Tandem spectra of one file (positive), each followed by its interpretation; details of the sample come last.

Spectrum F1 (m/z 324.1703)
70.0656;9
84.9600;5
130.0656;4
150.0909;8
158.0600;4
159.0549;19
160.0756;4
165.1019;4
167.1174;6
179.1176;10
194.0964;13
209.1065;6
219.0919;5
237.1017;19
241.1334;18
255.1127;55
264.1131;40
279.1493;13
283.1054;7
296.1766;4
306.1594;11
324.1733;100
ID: Ion C19H22N3O2+, likely [M+H]+ of C19H21N3O2; structure open. (p = 0.95). Observed at 172 s.
Peaks: 324.1733 = C19H22N3O2+ precursor; 296.1766 = C18H22N3O+ (CO lost); 279.1493 = C18H19N2O+ (CH3NO lost); 264.1131 = C16H14N3O+ (C3H8O lost); 255.1127 = C15H15N2O2+ (C4H7N lost); 241.1334 = C15H17N2O+ (C4H5NO lost); 219.0919 = C15H11N2+ (C4H11NO2 lost); 194.0964 = C14H12N+ (C5H10N2O2 lost); 179.1176 = C10H15N2O+ (C9H7NO lost); 167.1174 = C9H15N2O+ (C10H7NO lost); 165.1019 = C9H13N2O+ (C10H9NO lost); 160.0756 = C10H10NO+ (C9H12N2O lost); 159.0549 = C9H7N2O+ (C10H15NO lost); 158.0600 = C10H8NO+ (C9H14N2O lost); 150.0909 = C9H12NO+ (C10H10N2O lost); 130.0656 = C9H8N+ (C10H14N2O2 lost); 70.0656 = C4H8N+
Structure candidates for C19H21N3O2 [M+H]+, most likely first: CCCNC(=O)c1cc(C(=O)N2CCCc3ccccc32)ccn1 (7%); CCCNC(=O)c1cc(C(=O)N2c3ccccc3CC2C)ccn1 (5%); CCCNC(=O)c1cc(C(=O)N2CCc3ccccc3C2)ccn1 (5%); other (83%)

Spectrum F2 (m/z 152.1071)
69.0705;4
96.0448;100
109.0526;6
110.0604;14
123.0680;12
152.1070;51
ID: The ion is C9H14NO+. (p = 1.00). Observed at 172 s.
Peaks: 152.1070 = C9H14NO+ precursor; 123.0680 = C7H9NO+•; 110.0604 = C6H8NO+ (C3H6 lost); 96.0448 = C5H6NO+ (C4H8 lost)

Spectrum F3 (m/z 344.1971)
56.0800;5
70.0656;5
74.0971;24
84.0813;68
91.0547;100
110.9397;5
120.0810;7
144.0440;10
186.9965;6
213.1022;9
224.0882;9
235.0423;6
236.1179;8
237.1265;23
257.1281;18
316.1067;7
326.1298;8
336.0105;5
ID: The ion is C19H26N3O3+. (p = 0.99). Observed at 174 s.
Peaks: 257.1281 = C15H17N2O2+ (C4H9NO lost); 237.1265 = C15H15N3+•; 213.1022 = C13H13N2O+ (C6H13NO2 lost); 144.0440 = C9H6NO+; 120.0810 = C8H10N+; 91.0547 = C7H7+; 84.0813 = C5H10N+; 74.0971 = C4H12N+; 70.0656 = C4H8N+

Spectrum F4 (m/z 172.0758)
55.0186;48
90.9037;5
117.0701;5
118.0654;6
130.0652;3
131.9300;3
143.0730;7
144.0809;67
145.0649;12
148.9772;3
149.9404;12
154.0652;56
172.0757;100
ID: The ion is C11H10NO+. (p = 1.00). Observed at 174 s.
Peaks: 172.0757 = C11H10NO+ precursor; 154.0652 = C11H8N+ (H2O lost); 145.0649 = C10H9O+ (HCN lost); 144.0809 = C10H10N+ (CO lost); 143.0730 = C10H9N+•; 130.0652 = C9H8N+ (C2H2O lost); 118.0654 = C8H8N+ (C3H2O lost); 117.0701 = C9H9+ (C2HNO lost); 55.0186 = C3H3O+ (C8H7N lost)

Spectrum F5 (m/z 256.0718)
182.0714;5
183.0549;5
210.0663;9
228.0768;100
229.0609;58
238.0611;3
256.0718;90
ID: Ion C13H10N3O3+, likely [M+H]+ of C13H9N3O3; structure open. (p = 0.97). Observed at 175 s.
Peaks: 256.0718 = C13H10N3O3+ precursor; 229.0609 = C12H9N2O3+ (HCN lost); 228.0768 = C12H10N3O2+ (CO lost); 210.0663 = C12H8N3O+ (CH2O2 lost); 183.0549 = C11H7N2O+ (C2H3NO2 lost); 182.0714 = C11H8N3+ (C2H2O3 lost)
Structure candidates for C13H9N3O3 [M+H]+, most likely first: 1-carbamoyl-9H-pyrido[3,4-b]indole-3-carboxylic acid, NC(=O)c1nc(C(=O)O)cc2c1[nH]c1ccccc12 (48%); other (52%)

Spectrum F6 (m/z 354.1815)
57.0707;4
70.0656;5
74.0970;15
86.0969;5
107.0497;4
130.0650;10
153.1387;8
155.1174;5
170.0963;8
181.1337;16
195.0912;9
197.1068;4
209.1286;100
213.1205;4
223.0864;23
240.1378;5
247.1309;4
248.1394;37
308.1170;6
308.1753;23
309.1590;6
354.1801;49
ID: Ion formula probably C20H24N3O3+. (p = 0.76). Observed at 175 s.
Peaks: 354.1801 = C20H24N3O3+ precursor; 248.1394 = C13H18N3O2+ (C7H6O lost); 223.0864 = C14H11N2O+ (C6H13NO2 lost); 209.1286 = C11H17N2O2+ (C9H7NO lost); 195.0912 = C13H11N2+ (C7H13NO3 lost); 181.1337 = C10H17N2O+ (C10H7NO2 lost); 170.0963 = C12H12N+ (C8H12N2O3 lost); 155.1174 = C8H15N2O+ (C12H9NO2 lost); 153.1387 = C9H17N2+; 130.0650 = C9H8N+; 107.0497 = C7H7O+; 86.0969 = C5H12N+; 74.0970 = C4H12N+; 70.0656 = C4H8N+

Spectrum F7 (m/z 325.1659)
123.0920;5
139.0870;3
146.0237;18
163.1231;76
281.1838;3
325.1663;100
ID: The ion is C18H21N4O2+. (p = 1.00). Observed at 176 s.
Peaks: 325.1663 = C18H21N4O2+ precursor; 163.1231 = C10H15N2+ (C8H6N2O2 lost); 139.0870 = C7H11N2O+ (C11H10N2O lost); 123.0920 = C7H11N2+

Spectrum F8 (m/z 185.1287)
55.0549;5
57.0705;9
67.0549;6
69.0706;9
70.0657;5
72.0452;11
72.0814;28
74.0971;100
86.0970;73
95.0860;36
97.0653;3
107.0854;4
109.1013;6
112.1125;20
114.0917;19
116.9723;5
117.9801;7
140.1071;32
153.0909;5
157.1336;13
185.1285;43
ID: The ion is C9H17N2O2+. (p = 1.00). Observed at 176 s.
Peaks: 185.1285 = C9H17N2O2+ precursor; 157.1336 = C8H17N2O+ (CO lost); 140.1071 = C8H14NO+ (CH3NO lost); 114.0917 = C6H12NO+ (C3H5NO lost); 112.1125 = C7H14N+ (C2H3NO2 lost); 109.1013 = C8H13+ (CH4N2O2 lost); 107.0854 = C8H11+ (CH6N2O2 lost); 95.0860 = C7H11+ (C2H6N2O2 lost); 86.0970 = C5H12N+ (C4H5NO2 lost); 74.0971 = C4H12N+ (C5H5NO2 lost); 72.0814 = C4H10N+ (C5H7NO2 lost); 72.0452 = C3H6NO+ (C6H11NO lost); 70.0657 = C4H8N+ (C5H9NO2 lost); 69.0706 = C5H9+ (C4H8N2O2 lost); 67.0549 = C5H7+ (C4H10N2O2 lost); 57.0705 = C4H9+ (C5H8N2O2 lost); 55.0549 = C4H7+ (C5H10N2O2 lost)
Structure candidates for C9H16N2O2 [M+H]+, most likely first: 3-methyl-6-(2-methylpropyl)piperazine-2,5-dione, CC(C)CC1NC(=O)C(C)NC1=O (16%); 3-[(2S)-Butan-2-yl]-6-methylpiperazine-2,5-dione, CCC(C)C1NC(=O)C(C)NC1=O (8%); other (76%)

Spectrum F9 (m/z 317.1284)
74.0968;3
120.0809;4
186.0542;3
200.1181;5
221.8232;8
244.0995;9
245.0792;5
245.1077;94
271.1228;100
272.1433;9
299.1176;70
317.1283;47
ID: The ion is C20H17N2O2+. (p = 0.99). Observed at 176 s.
Peaks: 317.1283 = C20H17N2O2+ precursor; 299.1176 = C20H15N2O+ (H2O lost); 271.1228 = C19H15N2+ (CH2O2 lost); 245.1077 = C17H13N2+ (C3H4O2 lost)

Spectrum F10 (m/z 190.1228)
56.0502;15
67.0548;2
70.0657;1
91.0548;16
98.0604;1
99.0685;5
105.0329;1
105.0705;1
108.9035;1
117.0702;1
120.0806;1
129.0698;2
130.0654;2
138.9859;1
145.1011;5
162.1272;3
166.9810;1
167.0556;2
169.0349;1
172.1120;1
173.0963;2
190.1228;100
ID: The ion is C12H16NO+. (p = 0.99). Observed at 177 s.
Peaks: 190.1228 = C12H16NO+ precursor; 173.0963 = C12H13O+ (NH3 lost); 172.1120 = C12H14N+ (H2O lost); 162.1272 = C11H16N+ (CO lost); 145.1011 = C11H13+ (CH3NO lost); 130.0654 = C9H8N+ (C3H8O lost); 129.0698 = C10H9+ (C2H7NO lost); 120.0806 = C8H10N+ (C4H6O lost); 117.0702 = C9H9+ (C3H7NO lost); 105.0705 = C8H9+ (C4H7NO lost); 105.0329 = C7H5O+ (C5H11N lost); 98.0604 = C5H8NO+ (C7H8 lost); 91.0548 = C7H7+ (C5H9NO lost); 70.0657 = C4H8N+ (C8H8O lost); 67.0548 = C5H7+ (C7H9NO lost); 56.0502 = C3H6N+ (C9H10O lost)

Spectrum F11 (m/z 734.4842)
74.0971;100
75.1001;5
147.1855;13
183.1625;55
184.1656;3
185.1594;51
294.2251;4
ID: Unassigned. Observed at 177 s.

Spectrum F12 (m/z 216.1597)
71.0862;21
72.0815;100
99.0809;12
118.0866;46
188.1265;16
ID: Ion C11H22NO3+, likely [M+H]+ of C11H21NO3; structure open. (p = 0.99). Observed at 177 s.
Peaks: 118.0866 = C5H12NO2+ (C6H10O lost); 99.0809 = C6H11O+ (C5H11NO2 lost); 72.0815 = C4H10N+ (C7H12O3 lost); 71.0862 = C5H11+ (C6H11NO3 lost)

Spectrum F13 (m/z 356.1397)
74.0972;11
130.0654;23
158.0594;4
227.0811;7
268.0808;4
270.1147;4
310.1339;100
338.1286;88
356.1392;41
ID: Ion C22H18N3O2+, likely [M+H]+ of C22H17N3O2; structure open. (p = 0.91). Observed at 178 s.
Peaks: 356.1392 = C22H18N3O2+ precursor; 338.1286 = C22H16N3O+ (H2O lost); 310.1339 = C21H16N3+ (CH2O2 lost); 227.0811 = C13H11N2O2+ (C9H7N lost); 130.0654 = C9H8N+

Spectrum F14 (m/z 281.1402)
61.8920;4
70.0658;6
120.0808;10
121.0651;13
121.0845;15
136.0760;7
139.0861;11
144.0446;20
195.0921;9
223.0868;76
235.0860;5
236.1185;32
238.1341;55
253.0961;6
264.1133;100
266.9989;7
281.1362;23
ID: Ion C16H17N4O+, likely [M+H]+ of C16H16N4O; structure open. (p = 0.86). Observed at 178 s.
Peaks: 264.1133 = C16H14N3O+ (NH3 lost); 238.1341 = C15H16N3+ (HNCO lost); 236.1185 = C15H14N3+ (CH3NO lost); 223.0868 = C14H11N2O+ (C2H6N2 lost); 195.0921 = C13H11N2+ (C3H6N2O lost); 144.0446 = C9H6NO+ (C7H11N3 lost); 139.0861 = C7H11N2O+ (C9H6N2 lost); 136.0760 = C8H10NO+ (C8H7N3 lost); 121.0651 = C8H9O+ (C8H8N4 lost); 120.0808 = C8H10N+ (C8H7N3O lost); 70.0658 = C4H8N+

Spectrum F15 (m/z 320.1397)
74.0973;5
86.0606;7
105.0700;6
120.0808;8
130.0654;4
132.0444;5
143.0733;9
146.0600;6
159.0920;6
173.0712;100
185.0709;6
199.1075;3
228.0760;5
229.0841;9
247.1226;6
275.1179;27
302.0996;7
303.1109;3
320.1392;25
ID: The ion is C19H18N3O2+. (p = 0.94). Observed at 179 s.
Peaks: 320.1392 = C19H18N3O2+ precursor; 275.1179 = C18H15N2O+ (CH3NO lost); 247.1226 = C17H15N2+ (C2H3NO2 lost); 185.0709 = C11H9N2O+ (C8H9NO lost); 173.0712 = C10H9N2O+ (C9H9NO lost); 159.0920 = C10H11N2+ (C9H7NO2 lost); 146.0600 = C9H8NO+ (C10H10N2O lost); 132.0444 = C8H6NO+ (C11H12N2O lost); 130.0654 = C9H8N+ (C10H10N2O2 lost); 120.0808 = C8H10N+; 105.0700 = C8H9+; 86.0606 = C4H8NO+

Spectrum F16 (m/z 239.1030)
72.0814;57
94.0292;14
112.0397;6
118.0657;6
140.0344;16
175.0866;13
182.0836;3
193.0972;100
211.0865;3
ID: Ion C11H15N2O4+, likely [M+H]+ of C11H14N2O4; structure open. Likely class: Carboxylic acids and derivatives. (p = 1.00). Observed at 179 s.
Peaks: 193.0972 = C10H13N2O2+ (CH2O2 lost); 175.0866 = C10H11N2O+ (CH2O2 + H2O lost); 140.0344 = C6H6NO3+ (C5H9NO lost); 118.0657 = C8H8N+ (C3H7NO4 lost); 112.0397 = C5H6NO2+ (C6H9NO2 lost); 94.0292 = C5H4NO+ (C6H11NO3 lost); 72.0814 = C4H10N+ (C7H5NO4 lost)
Structure candidates for C11H14N2O4 [M+H]+, most likely first: CC(C)C(NC(=O)c1cccc(=O)[nH]1)C(=O)O (8%); CC(C)C(NC(=O)c1ccc[nH]c1=O)C(=O)O (5%); other (87%)

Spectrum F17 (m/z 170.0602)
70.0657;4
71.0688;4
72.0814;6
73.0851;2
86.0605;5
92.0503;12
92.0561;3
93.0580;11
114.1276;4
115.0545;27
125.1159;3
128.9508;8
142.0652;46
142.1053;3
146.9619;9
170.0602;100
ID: The ion is C11H8NO+. (p = 1.00). Observed at 179 s.
Peaks: 170.0602 = C11H8NO+ precursor; 142.0652 = C10H8N+ (CO lost); 115.0545 = C9H7+ (C2HNO lost)
Structure candidates for C11H9NO2 [M+H-H2O]+, most likely first: Indoleacrylic acid, O=C(O)C=Cc1c[nH]c2ccccc12 (26%); 3-amino-2-naphthoic acid, Nc1cc2ccccc2cc1C(=O)O (5%); other (69%)

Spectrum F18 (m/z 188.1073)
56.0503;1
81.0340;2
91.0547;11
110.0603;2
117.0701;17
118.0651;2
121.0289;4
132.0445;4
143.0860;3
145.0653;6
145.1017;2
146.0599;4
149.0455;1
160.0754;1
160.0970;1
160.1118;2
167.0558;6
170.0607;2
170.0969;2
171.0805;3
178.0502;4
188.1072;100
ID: The ion is C12H14NO+. (p = 0.99). Observed at 179 s.
Peaks: 188.1072 = C12H14NO+ precursor; 171.0805 = C12H11O+ (NH3 lost); 170.0969 = C12H12N+ (H2O lost); 160.1118 = C11H14N+ (CO lost); 160.0754 = C10H10NO+ (C2H4 lost); 146.0599 = C9H8NO+ (C3H6 lost); 145.1017 = C11H13+ (HNCO lost); 145.0653 = C10H9O+ (C2H5N lost); 143.0860 = C11H11+ (CH3NO lost); 132.0445 = C8H6NO+ (C4H8 lost); 118.0651 = C8H8N+ (C4H6O lost); 117.0701 = C9H9+ (C3H5NO lost); 110.0603 = C6H8NO+ (C6H6 lost); 91.0547 = C7H7+ (C5H7NO lost); 81.0340 = C5H5O+ (C7H9N lost); 56.0503 = C3H6N+ (C9H8O lost)

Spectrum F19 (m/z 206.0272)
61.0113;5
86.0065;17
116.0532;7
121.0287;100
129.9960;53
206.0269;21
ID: Ion C10H8NO2S+, likely [M+H]+ of C10H7NO2S; structure open. (p = 0.98). Observed at 180 s.
Peaks: 206.0269 = C10H8NO2S+ precursor; 129.9960 = C4H4NO2S+ (C6H4 lost); 121.0287 = C7H5O2+ (C3H3NS lost); 86.0065 = C3H4NS+ (C7H4O2 lost)
Structure candidates for C10H7NO2S [M+H]+, most likely first: (4-hydroxyphenyl)-(1,3-thiazol-2-yl)methanone, O=C(c1ccc(O)cc1)c1nccs1 (44%); (2-hydroxyphenyl)-(1,3-thiazol-2-yl)methanone, O=C(c1nccs1)c1ccccc1O (32%); other (24%)

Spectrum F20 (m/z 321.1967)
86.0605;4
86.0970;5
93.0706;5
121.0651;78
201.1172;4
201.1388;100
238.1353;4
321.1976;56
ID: The ion is C21H25N2O+. (p = 0.99). Observed at 181 s.
Peaks: 321.1976 = C21H25N2O+ precursor; 201.1388 = C13H17N2+ (C8H8O lost); 121.0651 = C8H9O+; 93.0706 = C7H9+; 86.0970 = C5H12N+

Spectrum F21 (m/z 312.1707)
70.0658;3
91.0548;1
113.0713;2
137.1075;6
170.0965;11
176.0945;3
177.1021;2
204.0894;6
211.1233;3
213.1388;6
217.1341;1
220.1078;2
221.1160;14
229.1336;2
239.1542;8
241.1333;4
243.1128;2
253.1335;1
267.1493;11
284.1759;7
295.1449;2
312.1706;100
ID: The ion is C18H22N3O2+. (p = 0.98). Observed at 182 s.
Peaks: 312.1706 = C18H22N3O2+ precursor; 295.1449 = C18H19N2O2+ (NH3 lost); 284.1759 = C17H22N3O+ (CO lost); 267.1493 = C17H19N2O+ (CH3NO lost); 253.1335 = C16H17N2O+ (C2H5NO lost); 243.1128 = C14H15N2O2+ (C4H7N lost); 241.1333 = C15H17N2O+ (C3H5NO lost); 239.1542 = C16H19N2+ (C2H3NO2 lost); 229.1336 = C14H17N2O+ (C4H5NO lost); 221.1160 = C11H15N3O2+•; 220.1078 = C11H14N3O2+ (C7H8 lost); 217.1341 = C13H17N2O+ (C5H5NO lost); 213.1388 = C14H17N2+ (C4H5NO2 lost); 211.1233 = C14H15N2+ (C4H7NO2 lost); 204.0894 = C11H12N2O2+•; 177.1021 = C10H13N2O+ (C8H9NO lost); 176.0945 = C10H12N2O+•; 170.0965 = C12H12N+ (C6H10N2O2 lost); 137.1075 = C8H13N2+ (C10H9NO2 lost); 113.0713 = C5H9N2O+ (C13H13NO lost); 91.0548 = C7H7+; 70.0658 = C4H8N+

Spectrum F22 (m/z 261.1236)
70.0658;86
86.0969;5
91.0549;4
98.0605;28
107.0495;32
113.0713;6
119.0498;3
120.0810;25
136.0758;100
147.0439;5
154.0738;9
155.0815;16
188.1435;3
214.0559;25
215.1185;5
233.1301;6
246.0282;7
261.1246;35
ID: [M+H]+ of cyclo(tyrosyl-prolyl) (C14H16N2O3); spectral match. OC1=NC(Cc2ccc(O)cc2)C(=O)N2CCCC12. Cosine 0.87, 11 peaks. Observed at 182 s.
Peaks: 261.1246 = C14H17N2O3+ precursor; 155.0815 = C7H11N2O2+ from *C1N=C(O)C2CCCN2C1=O; 147.0439 = C9H7O2+ (C5H10N2O lost); 136.0758 = C8H10NO+ tyrosine immonium; 119.0498 = C8H7O+ (C6H10N2O2 lost); 113.0713 = C5H9N2O+ (C9H8O2 lost); 107.0495 = C7H7O+ hydroxybenzyl; 98.0605 = C5H8NO+ (C9H9NO2 lost); 70.0658 = C4H8N+ pyrrolinium (proline/pyrrolidine immonium)

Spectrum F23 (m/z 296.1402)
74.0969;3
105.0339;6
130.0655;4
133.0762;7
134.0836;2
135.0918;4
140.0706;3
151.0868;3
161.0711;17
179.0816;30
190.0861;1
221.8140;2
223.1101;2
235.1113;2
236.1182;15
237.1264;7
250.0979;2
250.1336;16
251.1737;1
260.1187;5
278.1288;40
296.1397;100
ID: Ion C17H18N3O2+, likely [M+H]+ of C17H17N3O2; structure open. (p = 0.97). Observed at 182 s.
Peaks: 296.1397 = C17H18N3O2+ precursor; 278.1288 = C17H16N3O+ (H2O lost); 260.1187 = C17H14N3+ (2 H2O lost); 250.1336 = C16H16N3+ (CH2O2 lost); 250.0979 = C15H12N3O+ (C2H6O lost); 237.1264 = C15H15N3+•; 236.1182 = C15H14N3+ (C2H4O2 lost); 179.0816 = C9H11N2O2+ (C8H7N lost); 161.0711 = C9H9N2O+ (C8H9NO lost); 151.0868 = C8H11N2O+ (C9H7NO lost); 140.0706 = C7H10NO2+ (C10H8N2 lost); 135.0918 = C8H11N2+ (C9H7NO2 lost); 133.0762 = C8H9N2+ (C9H9NO2 lost); 130.0655 = C9H8N+ (C8H10N2O2 lost); 105.0339 = C7H5O+ (C10H13N3O lost)

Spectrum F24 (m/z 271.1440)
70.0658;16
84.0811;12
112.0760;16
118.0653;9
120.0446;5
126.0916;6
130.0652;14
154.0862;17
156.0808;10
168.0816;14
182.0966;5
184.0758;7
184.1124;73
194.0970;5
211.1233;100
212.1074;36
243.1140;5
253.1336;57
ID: The ion is C16H19N2O2+. Likely class: Indoles and derivatives. (p = 0.99). Observed at 184 s.
Peaks: 253.1336 = C16H17N2O+ (H2O lost); 243.1140 = C14H15N2O2+ (C2H4 lost); 212.1074 = C14H14NO+ (C2H5NO lost); 211.1233 = C14H15N2+ (C2H4O2 lost); 194.0970 = C14H12N+ (C2H7NO2 lost); 184.1124 = C13H14N+ (C3H5NO2 lost); 184.0758 = C12H10NO+ (C4H9NO lost); 182.0966 = C13H12N+ (C3H7NO2 lost); 168.0816 = C12H10N+ (C4H9NO2 lost); 156.0808 = C11H10N+ (C5H9NO2 lost); 154.0862 = C8H12NO2+ (C8H7N lost); 130.0652 = C9H8N+ (C7H11NO2 lost); 126.0916 = C7H12NO+ (C9H7NO lost); 120.0446 = C7H6NO+ (C9H13NO lost); 118.0653 = C8H8N+ (C8H11NO2 lost); 112.0760 = C6H10NO+ (C10H9NO lost); 84.0811 = C5H10N+ (C11H9NO2 lost); 70.0658 = C4H8N+

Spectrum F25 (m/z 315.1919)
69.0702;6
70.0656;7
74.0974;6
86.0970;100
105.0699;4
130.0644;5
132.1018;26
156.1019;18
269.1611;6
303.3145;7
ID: Ion C15H27N2O5+, likely [M+H]+ of C15H26N2O5; structure open. (p = 0.97). Observed at 186 s.
Peaks: 156.1019 = C8H14NO2+ (C7H13NO3 lost); 132.1018 = C6H14NO2+ (C9H13NO3 lost); 105.0699 = C8H9+; 86.0970 = C5H12N+; 74.0974 = C4H12N+; 70.0656 = C4H8N+; 69.0702 = C5H9+

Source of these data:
Organism or sample type: Bacillus subtilis
Study design: Bacillus subtilis was exposed to the antibiotics sulfamethoxazole and sulfadimethoxine and the pesticide asulam to look for biotransformation products. Chemical proportionality analysis was used to link parent compounds to their metabolites. Controls without xenobiotic were run alongside.
Sample: treatment: sulfadimethoxine
Title: ChemProp2-Xenobiotic Metabolism
